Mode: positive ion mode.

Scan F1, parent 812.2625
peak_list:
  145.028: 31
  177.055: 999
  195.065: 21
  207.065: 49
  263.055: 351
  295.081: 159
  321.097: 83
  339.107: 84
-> Not annotated. tR 323 s.

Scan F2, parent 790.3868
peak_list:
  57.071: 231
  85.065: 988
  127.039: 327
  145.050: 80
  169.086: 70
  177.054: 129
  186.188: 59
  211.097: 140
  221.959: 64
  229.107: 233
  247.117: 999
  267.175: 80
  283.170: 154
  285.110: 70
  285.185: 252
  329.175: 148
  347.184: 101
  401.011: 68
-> C37H60NO17+; most likely C37H56O17 as [M+NH4]+. No structure assigned. Class: Prenol lipids. Estimated probability 0.98. tR 301 s.
Assigned peaks: m/z 347.184 C20H27O5+ | m/z 329.175 C20H25O4+ | m/z 285.185 C19H25O2+ | m/z 283.170 C19H23O2+ | m/z 267.175 C19H23O+ | m/z 247.117 C11H19O6+ | m/z 229.107 C11H17O5+ | m/z 211.097 C11H15O4+ | m/z 177.054 C10H9O3+ | m/z 169.086 C9H13O3+ | m/z 145.050 C6H9O4+ | m/z 127.039 C6H7O3+ | m/z 85.065 C5H9O+ | m/z 57.071 C4H9+

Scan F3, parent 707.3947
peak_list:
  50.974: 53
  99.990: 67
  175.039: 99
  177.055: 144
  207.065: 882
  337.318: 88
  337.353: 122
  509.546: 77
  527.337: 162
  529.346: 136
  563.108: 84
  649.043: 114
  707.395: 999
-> Unknown. tR 325 s.

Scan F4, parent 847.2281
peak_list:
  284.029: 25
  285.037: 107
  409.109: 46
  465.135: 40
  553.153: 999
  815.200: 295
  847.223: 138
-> Unknown. tR 326 s.

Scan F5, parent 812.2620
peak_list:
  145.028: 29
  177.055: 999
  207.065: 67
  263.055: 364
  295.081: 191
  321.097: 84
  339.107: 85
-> Unassigned. tR 324 s.

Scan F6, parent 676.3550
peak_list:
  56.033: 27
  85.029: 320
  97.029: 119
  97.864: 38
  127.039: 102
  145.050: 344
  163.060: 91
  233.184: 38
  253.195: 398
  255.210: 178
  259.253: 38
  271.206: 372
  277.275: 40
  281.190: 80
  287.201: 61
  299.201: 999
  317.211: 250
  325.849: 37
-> C32H54NO14+; most likely C32H50O14 as [M+NH4]+. No structure assigned. Class: Prenol lipids. Estimated probability 0.98. tR 310 s.
Assigned peaks: m/z 317.211 C20H29O3+ | m/z 299.201 C20H27O2+ | m/z 287.201 C19H27O2+ | m/z 281.190 C20H25O+ | m/z 271.206 C19H27O+ | m/z 255.210 C19H27+ | m/z 253.195 C19H25+ | m/z 163.060 C6H11O5+ | m/z 145.050 C6H9O4+ | m/z 127.039 C6H7O3+ | m/z 97.029 C5H5O2+ | m/z 85.029 C4H5O2+

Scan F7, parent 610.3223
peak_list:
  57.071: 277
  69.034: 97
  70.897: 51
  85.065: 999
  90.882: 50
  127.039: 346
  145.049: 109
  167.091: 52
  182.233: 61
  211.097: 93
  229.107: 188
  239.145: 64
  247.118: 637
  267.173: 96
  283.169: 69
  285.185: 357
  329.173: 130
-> C31H48NO11+; most likely C31H44O11 as [M+NH4]+. No structure assigned. Class: Prenol lipids. Estimated probability 0.98. tR 320 s.
Assigned peaks: m/z 285.185 C19H25O2+ | m/z 283.169 C19H23O2+ | m/z 267.173 C19H23O+ | m/z 247.118 C11H19O6+ | m/z 229.107 C11H17O5+ | m/z 211.097 C11H15O4+ | m/z 167.091 C6H15O5+ | m/z 145.049 C6H9O4+ | m/z 127.039 C6H7O3+ | m/z 85.065 C5H9O+ | m/z 69.034 C4H5O+ | m/z 57.071 C4H9+

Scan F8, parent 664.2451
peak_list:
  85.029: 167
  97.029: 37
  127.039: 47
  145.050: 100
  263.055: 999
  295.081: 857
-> C28H42NO17+; most likely C28H38O17 as [M+NH4]+. No structure assigned. Estimated probability 0.85. tR 296 s.
Assigned peaks: m/z 295.081 C14H15O7+ | m/z 263.055 C13H11O6+ | m/z 145.050 C6H9O4+ | m/z 127.039 C6H7O3+ | m/z 85.029 C4H5O2+

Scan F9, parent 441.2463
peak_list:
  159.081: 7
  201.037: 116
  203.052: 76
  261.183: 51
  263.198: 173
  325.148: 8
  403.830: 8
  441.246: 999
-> C21H38NaO8+; most likely C21H38O8 as [M+Na]+. No structure assigned. Estimated probability 0.99. tR 293 s.
Assigned peaks: m/z 441.246 precursor | m/z 263.198 C15H28NaO2+ | m/z 261.183 C15H26NaO2+ | m/z 203.052 C6H12NaO6+ | m/z 201.037 C6H10NaO6+

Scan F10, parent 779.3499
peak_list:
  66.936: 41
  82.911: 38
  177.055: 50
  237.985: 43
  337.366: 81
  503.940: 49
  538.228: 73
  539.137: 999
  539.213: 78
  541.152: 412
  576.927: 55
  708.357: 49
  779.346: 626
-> No annotation. tR 324 s.

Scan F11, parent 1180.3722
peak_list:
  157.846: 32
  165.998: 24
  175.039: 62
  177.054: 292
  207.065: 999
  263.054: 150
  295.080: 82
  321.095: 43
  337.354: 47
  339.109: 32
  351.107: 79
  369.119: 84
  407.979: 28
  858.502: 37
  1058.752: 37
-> No annotation. tR 319 s.

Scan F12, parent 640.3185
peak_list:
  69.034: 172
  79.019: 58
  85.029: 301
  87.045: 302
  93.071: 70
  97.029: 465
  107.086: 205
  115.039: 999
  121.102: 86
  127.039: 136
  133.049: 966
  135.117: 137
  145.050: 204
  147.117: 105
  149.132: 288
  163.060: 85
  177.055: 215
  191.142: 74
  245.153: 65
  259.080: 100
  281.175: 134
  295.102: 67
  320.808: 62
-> C28H50NO15+; most likely C28H46O15 as [M+NH4]+. No structure assigned. Estimated probability 0.95. tR 319 s.
Assigned peaks: m/z 295.102 C11H19O9+ | m/z 281.175 C16H25O4+ | m/z 259.080 C11H15O7+ | m/z 245.153 C16H21O2+ | m/z 177.055 C10H9O3+ | m/z 163.060 C6H11O5+ | m/z 149.132 C11H17+ | m/z 147.117 C11H15+ | m/z 145.050 C6H9O4+ | m/z 135.117 C10H15+ | m/z 133.049 C5H9O4+ | m/z 127.039 C6H7O3+ | m/z 121.102 C9H13+ | m/z 115.039 C5H7O3+ | m/z 107.086 C8H11+ | m/z 97.029 C5H5O2+ | m/z 93.071 C7H9+ | m/z 87.045 C4H7O2+ | m/z 85.029 C4H5O2+ | m/z 69.034 C4H5O+

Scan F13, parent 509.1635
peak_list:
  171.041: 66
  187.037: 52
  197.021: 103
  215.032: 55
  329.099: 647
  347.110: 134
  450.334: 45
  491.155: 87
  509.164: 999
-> Level 3: related to the [M+Na]+ ion of Asperulosidic acid, CC(=O)OCC1=CC(O)C2C(C(=O)O)=COC(OC3OC(CO)C(O)C(O)C3O)C12, with +C4H6 (+54.0470 Da). Ion C22H30NaO12+, neutral C22H30O12. The link is tentative. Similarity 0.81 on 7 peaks. tR 296 s.
Assigned peaks: m/z 509.164 precursor | m/z 491.155 C22H28NaO11+ (H2O lost) | m/z 347.110 C16H20NaO7+ | m/z 329.099 C16H18NaO6+ | m/z 215.032 C10H8NaO4+ | m/z 197.021 C10H6NaO3+ | m/z 187.037 C9H8NaO3+ | m/z 171.041 C9H8NaO2+

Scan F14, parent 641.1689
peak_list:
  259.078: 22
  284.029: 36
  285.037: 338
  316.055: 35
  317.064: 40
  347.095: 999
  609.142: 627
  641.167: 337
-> C26H34NaO17+; most likely C26H34O17 as [M+Na]+. No structure assigned. Estimated probability 0.94. tR 297 s.
Assigned peaks: m/z 641.167 precursor | m/z 609.142 C25H30NaO16+ (CH4O lost) | m/z 347.095 C12H20NaO10+ | m/z 317.064 C14H14NaO7+ | m/z 285.037 C13H10NaO6+

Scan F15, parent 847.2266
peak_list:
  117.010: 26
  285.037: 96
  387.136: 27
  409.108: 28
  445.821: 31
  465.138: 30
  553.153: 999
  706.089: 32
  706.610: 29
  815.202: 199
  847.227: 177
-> Unknown. tR 321 s.

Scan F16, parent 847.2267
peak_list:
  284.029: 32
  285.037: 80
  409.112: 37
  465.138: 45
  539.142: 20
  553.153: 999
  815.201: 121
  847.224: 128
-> No confident match or formula. tR 320 s.

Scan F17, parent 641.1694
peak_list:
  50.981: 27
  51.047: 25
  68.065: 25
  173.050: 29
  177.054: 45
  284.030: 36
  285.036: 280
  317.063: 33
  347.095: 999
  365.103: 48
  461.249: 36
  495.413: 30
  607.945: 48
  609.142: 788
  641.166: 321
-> C26H34NaO17+; most likely C26H34O17 as [M+Na]+. No structure assigned. Estimated probability 0.94. tR 299 s.
Assigned peaks: m/z 641.166 precursor | m/z 609.142 C25H30NaO16+ (CH4O lost) | m/z 347.095 C12H20NaO10+ | m/z 285.036 C13H10NaO6+

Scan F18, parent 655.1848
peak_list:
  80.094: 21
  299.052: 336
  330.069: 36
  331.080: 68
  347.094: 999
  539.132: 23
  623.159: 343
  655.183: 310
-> C27H36NaO17+; most likely C27H36O17 as [M+Na]+. No structure assigned. Estimated probability 0.99. tR 294 s.
Assigned peaks: m/z 655.183 precursor | m/z 623.159 C26H32NaO16+ (CH4O lost) | m/z 347.094 C12H20NaO10+ | m/z 331.080 C15H16NaO7+ | m/z 299.052 C14H12NaO6+

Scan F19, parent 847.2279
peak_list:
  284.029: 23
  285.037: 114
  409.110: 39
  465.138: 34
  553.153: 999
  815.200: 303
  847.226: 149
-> Unknown. tR 327 s.

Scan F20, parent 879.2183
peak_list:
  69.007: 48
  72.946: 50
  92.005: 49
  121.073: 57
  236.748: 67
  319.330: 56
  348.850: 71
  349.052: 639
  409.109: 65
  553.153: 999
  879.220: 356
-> Unknown. tR 306 s.

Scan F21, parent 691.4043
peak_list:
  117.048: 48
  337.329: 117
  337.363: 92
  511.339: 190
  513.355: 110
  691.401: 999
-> Unknown. tR 323 s.

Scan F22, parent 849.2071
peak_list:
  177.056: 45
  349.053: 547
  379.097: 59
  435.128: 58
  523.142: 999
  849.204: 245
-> No confident match or formula. tR 310 s.

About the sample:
Source: Pentas
Instrument: Orbitrap Fusion
Sample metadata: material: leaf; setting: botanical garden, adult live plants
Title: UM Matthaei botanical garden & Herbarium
